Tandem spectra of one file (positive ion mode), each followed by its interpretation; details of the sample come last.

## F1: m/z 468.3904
major (over 33%): m/z 283.1754 [C12H27O7+]; 468.3889 [C24H54NO7+ precursor]
moderate (8 to 33%): m/z 133.0840; 451.3555
minor (up to 8%): m/z 195.1223 [C8H19O5+]
Call: C24H54NO7+; most likely C24H50O7 as [M+NH4]+. No structure assigned. Likely class: Organooxygen compounds. RT = 105 s.
Ranked candidates for C24H50O7 [M+NH4]+: 45% Hexaethylene glycol monododecyl ether, CCCCCCCCCCCCOCCOCCOCCOCCOCCOCCO | 4% CCCCCCCCCCC(C)OCCOCCOCCOCCOCCOCCO (in silico) | 3% CCCCCCCC(CCCC)OCCOCCOCCOCCOCCOCCO | 48% something else

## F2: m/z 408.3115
major (over 33%): m/z 149.0233 [C8H5O3+]; 391.2863 [C24H39O4+ (NH3 lost)]
moderate (8 to 33%): m/z 167.0335 [C8H7O4+]; 279.1598 [C16H23O4+]
minor (up to 8%): m/z 113.1338 [C8H17+]; 261.1472
Call: C24H42NO4+; most likely C24H38O4 as [M+NH4]+. No structure assigned. RT = 253 s.
Ranked candidates for C24H38O4 [M+NH4]+: 43% Bis(2-ethylhexyl) terephthalate, CCCCC(CC)COC(=O)c1ccc(C(=O)OCC(CC)CCCC)cc1 | 5% bis(2-ethylhexyl) benzene-1,3-dicarboxylate, CCCCC(CC)COC(=O)c1cccc(C(=O)OCC(CC)CCCC)c1 | 52% something else

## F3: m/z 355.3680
major (over 33%): m/z 338.3397 [C22H44NO+ (NH3 lost)]
moderate (8 to 33%): m/z 303.2966; 321.3161
minor (up to 8%): m/z 338.2960
Call: Ion formula C22H47N2O+; adduct and structure open. RT = 272 s.
Ranked candidates for C22H46N2O [M+H]+: 5% CCCCCCCCCCCCCCCCCCC(=O)NCCCN (in silico) | 5% N-(2-aminoethyl)icosanamide, CCCCCCCCCCCCCCCCCCCC(=O)NCCN | 90% something else

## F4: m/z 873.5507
major (over 33%): m/z 613.5215 [C40H69O4+]; 873.5399 [C46H82O13P+ precursor]
moderate (8 to 33%): m/z 327.2852
Call: Lipid PI 37:4 (C46H81O13P, [M+H]+); chains and positions are not fixed. RT = 331 s

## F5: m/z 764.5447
major (over 33%): m/z 579.5383 [C37H71O4+]; 764.5461 [C40H79NO10P+ precursor]
moderate (8 to 33%): m/z 184.0747; 665.4632
minor (up to 8%): m/z 102.1282 [C6H16N+]; 185.0740
Call: Lipid: PS 34:0 (C40H78NO10P, [M+H]+). Only the total of carbons and double bonds is known. RT = 453 s

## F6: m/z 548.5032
major (over 33%): m/z 419.3508 [C27H47O3+]; 475.4140 [C31H55O3+ (C4H11N lost)]; 548.5031 [C35H66NO3+ precursor]
moderate (8 to 33%): m/z 107.0500 [C7H7O+]; 149.0600 [C9H9O2+]; 167.0705 [C9H11O3+]; 531.4764 [C35H63O3+ (NH3 lost)]
minor (up to 8%): m/z 163.1109 [C11H15O+]
Call: Ion formula C35H66NO3+; adduct and structure open. Likely class: Fatty Acyls. RT = 490 s

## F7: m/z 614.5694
major (over 33%): m/z 579.5369 [C37H71O4+ (H2O + NH3 lost)]
moderate (8 to 33%): m/z 313.2754 [C19H37O3+]; 341.3028; 597.3798; 614.5754 [C37H76NO5+ precursor]
minor (up to 8%): m/z 327.2884 [C20H39O3+]; 579.3756
Call: Best ion formula, uncertain: C37H76NO5+. RT = 505 s

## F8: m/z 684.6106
major (over 33%): m/z 467.4112 [C29H55O4+]; 684.6146 [C41H82NO6+ precursor]
moderate (8 to 33%): m/z 411.3541; 439.3677; 495.4404 [C31H59O4+]
minor (up to 8%): m/z 439.4037; 467.3855; 523.4673; 523.4833; 551.5028 [C35H67O4+]
Call: Ion formula C41H82NO6+; adduct and structure open. Likely class: Glycerolipids. RT = 548 s

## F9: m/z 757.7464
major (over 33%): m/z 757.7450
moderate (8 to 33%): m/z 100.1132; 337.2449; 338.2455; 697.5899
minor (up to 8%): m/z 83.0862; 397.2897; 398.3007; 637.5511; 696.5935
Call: Unknown. RT = 554 s

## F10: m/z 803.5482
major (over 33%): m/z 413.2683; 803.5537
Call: Ion formula C48H76NaO8+; adduct and structure open. RT = 555 s

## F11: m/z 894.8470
major (over 33%): m/z 579.5330 [C37H71O4+]; 607.5657 [C39H75O4+]; 894.8471 [C56H112NO6+ precursor]
Call: C56H112NO6+; most likely C56H108O6 as [M+NH4]+. No structure assigned. RT = 667 s

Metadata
Source: Rattus norvegicus
Sample metadata: material: lipid standards; method: positive mode; run type: standard
Title: Metabolomics Workbench ST000671 - GNPS - LCR/HCR rat mitochondrial study
